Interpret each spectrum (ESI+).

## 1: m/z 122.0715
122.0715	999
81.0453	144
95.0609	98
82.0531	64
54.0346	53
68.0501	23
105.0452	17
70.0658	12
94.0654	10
Ion formula C6H8N3+; adduct and structure open. (p = 1.00). Retention 572 s.
Annotated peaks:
  54.0346 C3H4N+ (loss of C3H4N2)
  68.0501 C4H6N+ (loss of C2H2N2)
  81.0453 C4H5N2+ (loss of C2H3N)
  95.0609 C5H7N2+ (loss of HCN)
  105.0452 C6H5N2+ (loss of NH3)
  122.0715 precursor

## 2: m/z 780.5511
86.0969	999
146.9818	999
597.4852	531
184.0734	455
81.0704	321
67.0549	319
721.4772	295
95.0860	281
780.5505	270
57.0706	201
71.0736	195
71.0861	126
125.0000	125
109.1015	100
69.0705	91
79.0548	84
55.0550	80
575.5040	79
Ion C42H80NNaO8P+, likely [M+Na]+ of C42H80NO8P; structure open. Class: Glycerophospholipids. (p = 0.94). Retention 512 s.
Annotated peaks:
  55.0550 C4H7+
  57.0706 C4H9+
  67.0549 C5H7+
  69.0705 C5H9+
  71.0861 C5H11+
  79.0548 C6H7+
  81.0704 C6H9+
  86.0969 C5H12N+
  95.0860 C7H11+
  109.1015 C8H13+
  146.9818 C2H5NaO4P+
  721.4772 C39H71NaO8P+ (loss of C3H9N)
  780.5505 precursor

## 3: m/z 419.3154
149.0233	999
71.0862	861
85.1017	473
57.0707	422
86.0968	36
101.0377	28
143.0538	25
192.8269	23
Precursor ion composition C26H43O4+; no structure assigned. Retention 576 s.
Annotated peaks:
  57.0707 C4H9+
  71.0862 C5H11+
  85.1017 C6H13+
  149.0233 C8H5O3+

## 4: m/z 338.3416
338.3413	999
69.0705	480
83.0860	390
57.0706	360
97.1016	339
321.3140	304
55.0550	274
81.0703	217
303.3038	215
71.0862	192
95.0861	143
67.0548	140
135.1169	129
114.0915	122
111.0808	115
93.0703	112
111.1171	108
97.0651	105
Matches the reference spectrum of FA 22:1 amide: C22H43NO, ion [M+H]+. The chain is known only by its carbons and double bonds. Class: fatty acid amide. Retention 534 s.
Annotated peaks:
  55.0550 C4H7+
  57.0706 C4H9+
  67.0548 C5H7+
  69.0705 C5H9+
  71.0862 C5H11+
  81.0703 C6H9+
  83.0860 C6H11+
  93.0703 C7H9+
  95.0861 C7H11+
  97.0651 C6H9O+
  97.1016 C7H13+
  111.0808 C7H11O+
  111.1171 C8H15+
  114.0915 C6H12NO+
  135.1169 C10H15+
  338.3413 precursor

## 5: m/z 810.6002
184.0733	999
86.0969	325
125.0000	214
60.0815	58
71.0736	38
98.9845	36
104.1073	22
[M+H]+ of PC 38:4, C46H84NO8P (rule-based lipid annotation). Retention 539 s.
Annotated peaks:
  60.0815 C3H10N+
  86.0969 C5H12N+
  125.0000 C2H6O4P+
  184.0733 C5H15NO4P+

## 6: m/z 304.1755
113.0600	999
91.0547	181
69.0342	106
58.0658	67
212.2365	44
Ion formula C14H26NO6+; adduct and structure open. Class: Carboxylic acids and derivatives. (p = 1.00). Retention 565 s.
Annotated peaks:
  69.0342 C4H5O+
  91.0547 C7H7+
  113.0600 C6H9O2+ (loss of C8H17NO4)

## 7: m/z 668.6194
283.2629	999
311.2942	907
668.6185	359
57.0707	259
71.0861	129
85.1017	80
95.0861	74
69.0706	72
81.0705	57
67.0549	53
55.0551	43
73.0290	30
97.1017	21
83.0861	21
Ion formula probably C41H82NO5+. Retention 572 s.
Annotated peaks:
  55.0551 C4H7+
  57.0707 C4H9+
  67.0549 C5H7+
  69.0706 C5H9+
  71.0861 C5H11+
  81.0705 C6H9+
  85.1017 C6H13+
  95.0861 C7H11+
  283.2629 C18H35O2+
  311.2942 C20H39O2+
  668.6185 precursor

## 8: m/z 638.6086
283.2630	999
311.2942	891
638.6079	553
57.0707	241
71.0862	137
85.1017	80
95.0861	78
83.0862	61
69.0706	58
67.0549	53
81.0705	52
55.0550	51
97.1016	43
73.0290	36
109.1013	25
Ion formula C40H80NO4+; adduct and structure open. (p = 0.95). Retention 581 s.
Annotated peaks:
  55.0550 C4H7+
  57.0707 C4H9+
  67.0549 C5H7+
  69.0706 C5H9+
  71.0862 C5H11+
  81.0705 C6H9+
  83.0862 C6H11+
  85.1017 C6H13+
  95.0861 C7H11+
  97.1016 C7H13+
  283.2630 C18H35O2+
  311.2942 C20H39O2+
  638.6079 precursor

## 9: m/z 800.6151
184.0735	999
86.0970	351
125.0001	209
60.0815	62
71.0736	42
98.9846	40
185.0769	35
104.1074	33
Ion formula C45H87NO8P+; adduct and structure open. Class: Glycerophospholipids. (p = 1.00). Retention 557 s.
Annotated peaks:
  60.0815 C3H10N+
  86.0970 C5H12N+
  125.0001 C2H6O4P+
  184.0735 C5H15NO4P+

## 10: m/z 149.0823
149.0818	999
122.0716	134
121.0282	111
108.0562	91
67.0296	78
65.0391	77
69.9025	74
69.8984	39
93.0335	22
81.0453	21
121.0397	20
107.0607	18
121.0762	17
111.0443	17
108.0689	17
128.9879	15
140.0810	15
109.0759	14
Ion formula C7H9N4+; adduct and structure open. (p = 1.00). Retention 553 s.
Annotated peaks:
  65.0391 C5H5+ (loss of C2H4N4)
  67.0296 C3H3N2+ (loss of C4H6N2)
  81.0453 C4H5N2+ (loss of C3H4N2)
  107.0607 C6H7N2+ (loss of CH2N2)
  108.0562 C5H6N3+ (loss of C2H3N)
  108.0689 C6H8N2+•
  109.0759 C6H9N2+ (loss of CN2)
  122.0716 C6H8N3+ (loss of HCN)
  149.0818 precursor

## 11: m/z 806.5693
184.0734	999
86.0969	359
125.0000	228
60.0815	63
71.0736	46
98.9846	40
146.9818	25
[M+H]+ of PC 38:6, C46H80NO8P. (p = 0.99). Retention 563 s.
Annotated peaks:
  60.0815 C3H10N+
  86.0969 C5H12N+
  98.9846 H4O4P+
  125.0000 C2H6O4P+
  184.0734 C5H15NO4P+

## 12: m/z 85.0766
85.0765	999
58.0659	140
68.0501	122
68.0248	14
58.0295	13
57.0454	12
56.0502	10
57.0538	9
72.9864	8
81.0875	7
Ion formula C4H9N2+; adduct and structure open. (p = 1.00). Retention 537 s.
Annotated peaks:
  56.0502 C3H6N+ (loss of CH3N)
  57.0454 C2H5N2+ (loss of C2H4)
  58.0659 C3H8N+ (loss of HCN)
  68.0501 C4H6N+ (loss of NH3)
  85.0765 precursor
Possible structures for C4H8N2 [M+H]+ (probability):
  4-aminobutanenitrile, N#CCCCN 11%
  2-methylpropane-1,3-diimine, CC(C=N)C=N 4%
  none of these 85%

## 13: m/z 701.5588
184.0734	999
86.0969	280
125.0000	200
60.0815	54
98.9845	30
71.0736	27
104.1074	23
Level 3: SM 34:2;O2 | C39H77N2O6P | [M+H]+. Sum composition; the individual chains are not resolved. Retention 550 s.
Annotated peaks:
  60.0815 C3H10N+
  86.0969 C5H12N+
  125.0000 C2H6O4P+
  184.0734 C5H15NO4P+

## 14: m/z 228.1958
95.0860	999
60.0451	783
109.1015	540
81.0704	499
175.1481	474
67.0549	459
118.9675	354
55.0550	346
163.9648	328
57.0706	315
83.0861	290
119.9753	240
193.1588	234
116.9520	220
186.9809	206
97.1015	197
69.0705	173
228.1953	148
Ion formula C13H26NO2+; adduct and structure open. (p = 0.96). Retention 520 s.
Annotated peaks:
  55.0550 C4H7+ (loss of C9H19NO2)
  57.0706 C4H9+ (loss of C9H17NO2)
  60.0451 C2H6NO+ (loss of C11H20O)
  67.0549 C5H7+ (loss of C8H19NO2)
  69.0705 C5H9+ (loss of C8H17NO2)
  81.0704 C6H9+ (loss of C7H17NO2)
  83.0861 C6H11+ (loss of C7H15NO2)
  95.0860 C7H11+ (loss of C6H15NO2)
  97.1015 C7H13+ (loss of C6H13NO2)
  109.1015 C8H13+ (loss of C5H13NO2)
  175.1481 C13H19+ (loss of 2 H2O + NH3)
  193.1588 C13H21O+ (loss of H2O + NH3)
  228.1953 precursor

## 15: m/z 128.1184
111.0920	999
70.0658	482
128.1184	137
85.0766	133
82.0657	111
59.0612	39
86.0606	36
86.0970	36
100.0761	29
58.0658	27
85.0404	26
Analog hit: 1-Methylhistamine | Cn1cnc(CCN)c1 | [M+H]+ | delta +2.0157 | +H2. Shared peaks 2, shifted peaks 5. So [M+H]+ of C6H13N3. The formula is firmer than the structure. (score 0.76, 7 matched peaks). Retention 571 s.
Annotated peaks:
  58.0658 C3H8N+ (loss of C3H6N2)
  70.0658 C4H8N+ (loss of C2H6N2)
  82.0657 C5H8N+ (loss of CH6N2)
  111.0920 C6H11N2+ (loss of NH3)
  128.1184 precursor

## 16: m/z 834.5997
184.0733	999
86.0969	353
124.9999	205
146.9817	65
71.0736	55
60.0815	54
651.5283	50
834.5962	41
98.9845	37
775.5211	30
[M+H]+ of PC 40:6, C48H84NO8P. (p = 0.99). Retention 520 s.
Annotated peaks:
  60.0815 C3H10N+
  86.0969 C5H12N+
  124.9999 C2H6O4P+
  184.0733 C5H15NO4P+
  834.5962 precursor

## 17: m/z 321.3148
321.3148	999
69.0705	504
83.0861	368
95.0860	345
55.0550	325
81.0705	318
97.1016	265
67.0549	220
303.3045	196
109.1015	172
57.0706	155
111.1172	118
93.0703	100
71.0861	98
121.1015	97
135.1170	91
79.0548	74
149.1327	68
Ion formula C22H41O+; adduct and structure open. Class: Fatty Acyls. (p = 1.00). Retention 563 s.
Annotated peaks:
  55.0550 C4H7+
  57.0706 C4H9+
  67.0549 C5H7+
  69.0705 C5H9+
  71.0861 C5H11+
  79.0548 C6H7+
  81.0705 C6H9+
  83.0861 C6H11+
  93.0703 C7H9+
  95.0860 C7H11+
  97.1016 C7H13+
  109.1015 C8H13+
  111.1172 C8H15+
  121.1015 C9H13+
  135.1170 C10H15+ (loss of C12H26O)
  149.1327 C11H17+ (loss of C11H24O)
  303.3045 C22H39+ (loss of H2O)
  321.3148 precursor

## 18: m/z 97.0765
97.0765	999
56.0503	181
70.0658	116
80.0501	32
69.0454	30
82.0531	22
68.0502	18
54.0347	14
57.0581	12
Ion formula C5H9N2+; adduct and structure open. (p = 1.00). Retention 559 s.
Annotated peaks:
  54.0347 C3H4N+ (loss of C2H5N)
  56.0503 C3H6N+ (loss of C2H3N)
  68.0502 C4H6N+ (loss of CH3N)
  69.0454 C3H5N2+ (loss of C2H4)
  70.0658 C4H8N+ (loss of HCN)
  80.0501 C5H6N+ (loss of NH3)
  97.0765 precursor

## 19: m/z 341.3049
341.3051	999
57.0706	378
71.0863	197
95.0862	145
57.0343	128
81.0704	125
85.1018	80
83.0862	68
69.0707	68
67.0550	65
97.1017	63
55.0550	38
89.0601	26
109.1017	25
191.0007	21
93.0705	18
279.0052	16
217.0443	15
Ion formula C21H41O3+; adduct and structure open. Class: Glycerolipids. (p = 1.00). Retention 510 s.
Annotated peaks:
  55.0550 C4H7+
  57.0343 C3H5O+
  57.0706 C4H9+
  67.0550 C5H7+
  69.0707 C5H9+
  71.0863 C5H11+
  81.0704 C6H9+
  83.0862 C6H11+
  85.1018 C6H13+
  93.0705 C7H9+
  95.0862 C7H11+
  97.1017 C7H13+
  109.1017 C8H13+
  341.3051 precursor

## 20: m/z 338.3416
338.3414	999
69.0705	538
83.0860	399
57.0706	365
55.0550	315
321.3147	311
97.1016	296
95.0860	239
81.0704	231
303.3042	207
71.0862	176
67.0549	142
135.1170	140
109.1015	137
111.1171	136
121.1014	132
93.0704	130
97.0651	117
FA 22:1 amide, C22H43NO, [M+H]+ (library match). (fatty acid amide). Retention 576 s.
Annotated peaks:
  55.0550 C4H7+
  57.0706 C4H9+
  67.0549 C5H7+
  69.0705 C5H9+
  71.0862 C5H11+
  81.0704 C6H9+
  83.0860 C6H11+
  93.0704 C7H9+
  95.0860 C7H11+
  97.0651 C6H9O+
  97.1016 C7H13+
  109.1015 C8H13+
  111.1171 C8H15+
  121.1014 C9H13+
  135.1170 C10H15+
  303.3042 C22H39+ (loss of H2O + NH3)
  321.3147 C22H41O+ (loss of NH3)
  338.3414 precursor

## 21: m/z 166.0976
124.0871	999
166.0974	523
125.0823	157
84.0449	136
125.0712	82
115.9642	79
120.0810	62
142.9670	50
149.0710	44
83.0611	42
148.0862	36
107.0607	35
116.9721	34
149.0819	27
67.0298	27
Ion C8H12N3O+, likely [M+H]+ of C8H11N3O; structure open. (p = 0.86). Retention 553 s.
Annotated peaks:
  83.0611 C4H7N2+ (loss of C4H5NO)
  84.0449 C4H6NO+ (loss of C4H6N2)
  124.0871 C6H10N3+ (loss of C2H2O)
  125.0712 C6H9N2O+ (loss of C2H3N)
  149.0710 C8H9N2O+ (loss of NH3)
  166.0974 precursor
Possible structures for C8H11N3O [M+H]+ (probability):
  N-(2,5-dimethylpyrimidin-4-yl)acetamide, CC(=O)Nc1nc(C)ncc1C (in silico) 9%
  CC(=O)Nc1cnc(C)nc1C (in silico) 4%
  CC(=O)Nc1nc(C)cnc1C (in silico) 4%
  none of these 83%

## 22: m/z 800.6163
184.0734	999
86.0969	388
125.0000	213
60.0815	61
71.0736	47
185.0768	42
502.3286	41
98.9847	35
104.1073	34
Ion formula C45H87NO8P+; adduct and structure open. Class: Glycerophospholipids. (p = 1.00). Retention 535 s.
Annotated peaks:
  60.0815 C3H10N+
  86.0969 C5H12N+
  125.0000 C2H6O4P+
  184.0734 C5H15NO4P+
  502.3286 C26H49NO6P+

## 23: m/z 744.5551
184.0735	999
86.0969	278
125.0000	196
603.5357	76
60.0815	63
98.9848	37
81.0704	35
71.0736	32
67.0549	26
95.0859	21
Ion formula C41H79NO8P+; adduct and structure open. Class: Glycerophospholipids. (p = 0.99). Retention 566 s.
Annotated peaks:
  60.0815 C3H10N+
  86.0969 C5H12N+
  125.0000 C2H6O4P+
  184.0735 C5H15NO4P+
  603.5357 C39H71O4+ (loss of C2H8NO4P)

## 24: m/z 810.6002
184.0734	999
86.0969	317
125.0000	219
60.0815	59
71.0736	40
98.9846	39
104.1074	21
PC 38:4, C46H84NO8P, [M+H]+; phosphatidylcholine by its class-specific fragments. Sum composition; the individual chains are not resolved. Retention 572 s.
Annotated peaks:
  60.0815 C3H10N+
  86.0969 C5H12N+
  125.0000 C2H6O4P+
  184.0734 C5H15NO4P+

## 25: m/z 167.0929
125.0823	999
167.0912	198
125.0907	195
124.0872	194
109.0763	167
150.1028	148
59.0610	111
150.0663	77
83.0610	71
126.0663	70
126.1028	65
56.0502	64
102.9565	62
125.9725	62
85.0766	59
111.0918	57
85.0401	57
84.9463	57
Ion formula probably C7H11N4O+. (p = 0.85). Retention 564 s.
Annotated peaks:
  56.0502 C3H6N+ (loss of C4H5N3O)
  59.0610 C2H7N2+ (loss of C5H4N2O)
  83.0610 C4H7N2+ (loss of C3H4N2O)
  85.0401 C3H5N2O+ (loss of C4H6N2)
  85.0766 C4H9N2+ (loss of C3H2N2O)
  109.0763 C6H9N2+ (loss of CH2N2O)
  111.0918 C6H11N2+ (loss of CN2O)
  124.0872 C6H10N3+ (loss of HNCO)
  125.0823 C5H9N4+ (loss of C2H2O)
  126.0663 C5H8N3O+ (loss of C2H3N)
  150.0663 C7H8N3O+ (loss of NH3)

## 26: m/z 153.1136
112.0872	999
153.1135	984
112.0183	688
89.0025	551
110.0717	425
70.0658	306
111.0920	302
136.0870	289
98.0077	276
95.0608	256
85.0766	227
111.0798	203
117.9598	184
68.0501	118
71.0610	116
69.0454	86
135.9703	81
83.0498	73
Ion formula C7H13N4+; adduct and structure open. (p = 0.97). Retention 578 s.
Annotated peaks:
  68.0501 C4H6N+ (loss of C3H7N3)
  69.0454 C3H5N2+ (loss of C4H8N2)
  70.0658 C4H8N+ (loss of C3H5N3)
  71.0610 C3H7N2+ (loss of C4H6N2)
  85.0766 C4H9N2+ (loss of C3H4N2)
  95.0608 C5H7N2+ (loss of C2H6N2)
  110.0717 C5H8N3+ (loss of C2H5N)
  111.0920 C6H11N2+ (loss of CH2N2)
  112.0872 C5H10N3+ (loss of C2H3N)
  136.0870 C7H10N3+ (loss of NH3)
  153.1135 precursor

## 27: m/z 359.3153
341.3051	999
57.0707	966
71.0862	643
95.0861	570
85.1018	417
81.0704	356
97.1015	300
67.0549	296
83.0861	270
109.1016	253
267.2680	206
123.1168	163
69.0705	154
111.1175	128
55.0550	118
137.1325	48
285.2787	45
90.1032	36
C21H42O4, seen as [M+H]+: MG 18:0. Class: monoacylglycerol. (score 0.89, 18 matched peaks). Retention 512 s.
Annotated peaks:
  55.0550 C4H7+
  57.0707 C4H9+
  67.0549 C5H7+
  69.0705 C5H9+
  71.0862 C5H11+
  81.0704 C6H9+
  83.0861 C6H11+
  85.1018 C6H13+
  95.0861 C7H11+
  97.1015 C7H13+
  109.1016 C8H13+
  111.1175 C8H15+
  123.1168 C9H15+
  137.1325 C10H17+
  267.2680 C18H35O+ (loss of C3H8O3)
  285.2787 C18H37O2+ (loss of C3H6O2)
  341.3051 C21H41O3+ (loss of H2O)

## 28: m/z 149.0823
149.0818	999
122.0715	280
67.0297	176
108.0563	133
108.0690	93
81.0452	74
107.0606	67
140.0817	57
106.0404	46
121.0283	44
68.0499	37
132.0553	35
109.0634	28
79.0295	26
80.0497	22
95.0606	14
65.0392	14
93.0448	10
Ion formula C7H9N4+; adduct and structure open. (p = 1.00). Retention 583 s.
Annotated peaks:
  65.0392 C5H5+ (loss of C2H4N4)
  67.0297 C3H3N2+ (loss of C4H6N2)
  68.0499 C4H6N+ (loss of C3H3N3)
  79.0295 C4H3N2+ (loss of C3H6N2)
  80.0497 C5H6N+ (loss of C2H3N3)
  81.0452 C4H5N2+ (loss of C3H4N2)
  95.0606 C5H7N2+ (loss of C2H2N2)
  106.0404 C5H4N3+ (loss of C2H5N)
  107.0606 C6H7N2+ (loss of CH2N2)
  108.0563 C5H6N3+ (loss of C2H3N)
  108.0690 C6H8N2+•
  109.0634 C5H7N3+•
  122.0715 C6H8N3+ (loss of HCN)
  132.0553 C7H6N3+ (loss of NH3)
  149.0818 precursor

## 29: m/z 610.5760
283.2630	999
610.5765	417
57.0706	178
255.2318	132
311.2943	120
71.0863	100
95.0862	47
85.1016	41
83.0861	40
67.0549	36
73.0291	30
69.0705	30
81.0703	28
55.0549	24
Ion formula C38H76NO4+; adduct and structure open. (p = 1.00). Retention 557 s.
Annotated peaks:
  57.0706 C4H9+
  71.0863 C5H11+
  83.0861 C6H11+
  85.1016 C6H13+
  95.0862 C7H11+
  255.2318 C16H31O2+
  283.2630 C18H35O2+
  311.2943 C20H39O2+
  610.5765 precursor

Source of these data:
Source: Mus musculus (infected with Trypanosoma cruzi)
MS platform: Q Exactive
Sample metadata: treatment: vehicle; extract: methanol (100%); latitude and longitude as deposited: 35.19 N, 97.44 W; health: acute Chagas disease; method: polar C18, positive mode, Q Exactive; material: blood plasma
Dataset: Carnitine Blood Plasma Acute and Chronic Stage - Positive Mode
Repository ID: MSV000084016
